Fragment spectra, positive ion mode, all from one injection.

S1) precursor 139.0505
TOP [over 60%]: 121.0398 [C6H5N2O+ (H2O lost)]; 139.0506 [precursor]
MID [5 to 25%]: 79.0214; 93.0448 [C5H5N2+ (CH2O2 lost)]; 95.0604 [C5H7N2+ (CO2 lost)]; 108.0165; 109.0151
LOW [up to 5%]: 96.0444; 112.0394; 116.0054; 122.0432; 123.0555
Call: Formula C6H6N2O2, ion [M+H]+. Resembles Urocanic acid (O=C(O)C=Cc1c[nH]cn1) but not peak for peak; possibly an isomer. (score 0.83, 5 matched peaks). RT 0.3 min.

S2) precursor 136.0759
TOP [over 60%]: 91.0542 [C7H7+ (CH3NO lost)]; 119.0493 [C8H7O+ (NH3 lost)]; 136.0760 [precursor]
HIGH [25 to 60%]: 121.0650
MID [5 to 25%]: 55.0183 [C3H3O+ (C5H7N lost)]; 73.0287; 79.0214; 92.0575; 120.0527
LOW [up to 5%]: 65.0060; 87.0998; 96.0443; 118.0653 [C8H8N+ (H2O lost)]
Call: Composition C8H10NO+; not identified further. Possibly formed in the source. RT 0.4 min.

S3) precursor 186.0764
TOP [over 60%]: 140.0709 [C7H10NO2+ (CH2O2 lost)]
HIGH [25 to 60%]: 112.0758 [C6H10NO+ (C2H2O3 lost)]
MID [5 to 25%]: 84.0445 [C4H6NO+]; 86.0965 [C5H12N+ (C3O4 lost)]; 141.0742; 170.0813; 186.0764 [precursor]
LOW [up to 5%]: 70.0654; 126.0552 [C6H8NO2+ (C2H4O2 lost)]; 142.1228; 169.0497
Call: Composition C8H12NO4+; not identified further. RT 0.4 min.

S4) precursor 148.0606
TOP [over 60%]: 84.0445 [C4H6NO+ (CH2O2 + H2O lost)]
HIGH [25 to 60%]: 102.0550 [C4H8NO2+ (CH2O2 lost)]; 130.0502 [C5H8NO3+ (H2O lost)]
MID [5 to 25%]: 84.0808; 108.0165; 130.0865; 148.0606 [precursor]
LOW [up to 5%]: 56.0499 [C3H6N+ (C2H4O4 lost)]; 85.0478; 88.0393; 137.0120
Call: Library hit: glutamic acid; C5H9NO4; [M+H]+; NC(CCC(=O)O)C(=O)O. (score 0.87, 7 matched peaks). RT 0.3 min.

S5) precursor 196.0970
TOP [over 60%]: 196.0973 [precursor]
MID [5 to 25%]: 72.0810 [C4H10N+]; 96.0444 [C5H6NO+]; 118.0864; 150.0915 [C9H12NO+ (CH2O2 lost)]; 150.9512
LOW [up to 5%]: 55.0547 [C4H7+]; 70.0654 [C4H8N+]; 79.0214; 83.0493 [C5H7O+]; 84.0809 [C5H10N+]; 87.0442 [C4H7O2+]; 90.9477; 101.0598 [C5H9O2+ (C5H5NO lost)]; 110.0602 [C6H8NO+ (C4H6O2 lost)]; 124.0396 [C6H6NO2+ (C4H8O lost)]; 134.9564; 136.0760 [C8H10NO+ (C2H4O2 lost)]; 140.0345 [C6H6NO3+ (C4H8 lost)]; 152.0708 [C8H10NO2+ (C2H4O lost)]; 178.0866 [C10H12NO2+ (H2O lost)]; 180.0656 [C9H10NO3+ (CH4 lost)]
Call: Composition C10H14NO3+; not identified further. RT 0.3 min.

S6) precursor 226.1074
TOP [over 60%]: 101.0598 [C5H9O2+]; 126.0552 [C6H8NO2+]; 226.1074 [precursor]
HIGH [25 to 60%]: 55.0547 [C4H7+]; 108.0445 [C6H6NO+]
MID [5 to 25%]: 70.0654 [C4H8N+]; 83.0492 [C5H7O+]; 84.0808 [C5H10N+]; 85.0285 [C4H5O2+]; 111.0442 [C6H7O2+]; 127.0585; 208.0971 [C11H14NO3+ (H2O lost)]
LOW [up to 5%]: 59.0496 [C3H7O+]; 81.0336; 96.0444 [C5H6NO+]; 102.0632; 109.0480; 110.0714; 145.0497 [C6H9O4+ (C5H7N lost)]; 163.0600; 209.0923
Call: Ion C11H16NO4+, likely [M+H]+ of C11H15NO4; structure open. RT 0.4 min.

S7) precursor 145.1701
TOP [over 60%]: 100.1121 [C6H14N+ (C2H7N lost)]
MID [5 to 25%]: 72.0810 [C4H10N+ (C4H11N lost)]; 101.1155; 121.9663; 122.0194
LOW [up to 5%]: 58.0656; 84.9598; 103.9556; 123.9647; 128.1436 [C8H18N+ (NH3 lost)]; 145.1702 [precursor]
Call: Ion C8H21N2+, likely [M+H]+ of C8H20N2; structure open. RT 0.1 min.
Ranked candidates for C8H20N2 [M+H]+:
- N,N'-diethylbutane-1,4-diamine, CCNCCCCNCC (17%)
- none of these (83%)

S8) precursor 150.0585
TOP [over 60%]: 56.0499 [C3H6N+ (C2H6O2S lost)]; 104.0529 [C4H10NS+ (CH2O2 lost)]; 133.0320 [C5H9O2S+ (NH3 lost)]
HIGH [25 to 60%]: 61.0110 [C2H5S+ (C3H7NO2 lost)]; 102.0550 [C4H8NO2+ (CH4S lost)]
MID [5 to 25%]: 74.0602 [C3H8NO+ (C2H4OS lost)]; 87.0263 [C4H7S+ (CH5NO2 lost)]; 100.0244; 110.0088; 128.0194; 150.0585 [precursor]
LOW [up to 5%]: 57.0533; 74.0239 [C2H4NO2+ (C3H8S lost)]; 82.0139; 84.0445 [C4H6NO+ (CH6OS lost)]; 105.0034; 105.0562; 134.0354
Call: Neutral formula C5H11NO2S ([M+H]+); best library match Methionine, SMILES CSCCC(N)C(=O)O. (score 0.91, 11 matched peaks). RT 0.3 min.

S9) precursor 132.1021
TOP [over 60%]: 86.0965 [C5H12N+ (CH2O2 lost)]
HIGH [25 to 60%]: 72.9374
MID [5 to 25%]: 69.0702 [C5H9+ (CH5NO2 lost)]; 72.0812 [C4H10N+ (C2H4O2 lost)]; 87.0998; 90.9478; 113.9639; 122.0194; 125.0028
LOW [up to 5%]: 97.0077; 99.0033; 106.9922; 114.0916 [C6H12NO+ (H2O lost)]; 115.1233; 132.1023 [precursor]
Call: Ion C6H14NO2+, likely [M+H]+ of C6H13NO2; structure open. RT 0.2 min.
Ranked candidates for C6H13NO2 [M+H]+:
- Leucine, CC(C)CC(N)C(=O)O (29%)
- Isoleucine, CCC(C)C(N)C(=O)O (12%)
- Norleucine, CCCCC(N)C(=O)O (5%)
- none of these (54%)

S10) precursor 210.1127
TOP [over 60%]: 210.1127 [precursor]
HIGH [25 to 60%]: 86.0965 [C5H12N+]; 101.0598 [C5H9O2+]; 110.0602 [C6H8NO+]
MID [5 to 25%]: 55.0547 [C4H7+]; 87.0441 [C4H7O2+]; 109.0762; 132.1022; 164.1071 [C10H14NO+ (CH2O2 lost)]; 166.0864 [C9H12NO2+ (C2H4O lost)]; 194.0817 [C10H12NO3+ (CH4 lost)]; 195.0768
LOW [up to 5%]: 83.0493 [C5H7O+]; 85.0285 [C4H5O2+]; 108.0445 [C6H6NO+]; 111.0635; 125.0712; 126.0552 [C6H8NO2+ (C5H8O lost)]; 150.0551 [C8H8NO2+ (C3H8O lost)]; 165.0660; 192.0659; 192.1024 [C11H14NO2+ (H2O lost)]
Call: Composition C11H16NO3+; not identified further. RT 0.3 min.

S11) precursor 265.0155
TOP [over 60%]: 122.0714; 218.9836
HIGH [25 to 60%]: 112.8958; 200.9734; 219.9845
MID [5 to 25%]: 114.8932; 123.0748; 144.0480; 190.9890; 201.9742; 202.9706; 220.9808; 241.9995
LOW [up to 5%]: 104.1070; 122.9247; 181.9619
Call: Unknown. RT 0.2 min.

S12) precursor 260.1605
TOP [over 60%]: 86.0965 [C5H12N+]; 197.1288 [C10H17N2O2+ (CH5NO2 lost)]; 242.1499 [C11H20N3O3+ (H2O lost)]
HIGH [25 to 60%]: 83.0605 [C4H7N2+]; 84.0445 [C4H6NO+]; 143.1181 [C7H15N2O+]; 243.1340 [C11H19N2O4+ (NH3 lost)]
MID [5 to 25%]: 70.0654 [C4H8N+]; 84.0809 [C5H10N+]; 86.0601 [C4H8NO+]; 120.0810 [C8H10N+]; 129.0661 [C5H9N2O2+]; 132.1022 [C6H14NO2+]; 157.1334 [C8H17N2O+]; 171.1127 [C8H15N2O2+ (C3H7NO2 lost)]; 196.0610; 196.1449 [C10H18N3O+ (CH2O2 + H2O lost)]; 198.1323; 206.0451; 224.0553; 242.0657; 243.1533
Call: Ion C11H22N3O4+, likely [M+H]+ of C11H21N3O4; structure open. Likely class: Carboxylic acids and derivatives. RT 0.5 min.
Ranked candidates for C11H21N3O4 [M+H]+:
- Gln-Ile, CCC(C)C(NC(=O)C(N)CCC(N)=O)C(=O)O (10%)
- Gln-Leu, CC(C)CC(NC(=O)C(N)CCC(N)=O)C(=O)O (6%)
- none of these (84%)
